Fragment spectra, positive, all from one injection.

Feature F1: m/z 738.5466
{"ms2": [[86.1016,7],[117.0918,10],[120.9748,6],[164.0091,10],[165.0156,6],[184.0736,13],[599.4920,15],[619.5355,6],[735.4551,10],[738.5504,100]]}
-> Level 3: PC O-34:5 | C42H76NO7P | [M+H]+. It comes off at 638 s.
Assigned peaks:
117.0918 = C6H13O2+
184.0736 = C5H15NO4P+
738.5504 = C42H77NO7P+ (precursor)

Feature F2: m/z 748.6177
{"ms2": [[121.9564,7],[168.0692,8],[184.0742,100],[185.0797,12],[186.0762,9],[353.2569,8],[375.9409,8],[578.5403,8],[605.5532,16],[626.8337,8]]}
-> ether phosphatidylcholine; PC O-34:0; C42H86NO7P; [M+H]+. Only the total of carbons and double bonds is known. It comes off at 528 s.
Assigned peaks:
605.5532 = C39H73O4+

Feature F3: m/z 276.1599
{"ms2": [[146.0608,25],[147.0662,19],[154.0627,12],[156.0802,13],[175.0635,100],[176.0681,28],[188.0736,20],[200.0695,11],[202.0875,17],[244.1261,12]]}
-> Likely formula C16H21NO3 ([M+H]+, ion C16H22NO3+). It comes off at 632 s.
Assigned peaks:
146.0608 = C9H8NO+
156.0802 = C11H10N+
202.0875 = C12H12NO2+ (loss of C4H10O)

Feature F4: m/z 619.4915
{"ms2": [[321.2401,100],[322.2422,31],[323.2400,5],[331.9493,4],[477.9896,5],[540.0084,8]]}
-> Ion formula C36H68NaO6+; adduct and structure open. It comes off at 429 s.

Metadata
Source given for the study: Homo sapiens
Mass spectrometer: maXis
Preparation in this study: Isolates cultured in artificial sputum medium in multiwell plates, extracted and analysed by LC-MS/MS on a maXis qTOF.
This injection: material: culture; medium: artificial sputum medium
Dataset: CF Strains ASM Media
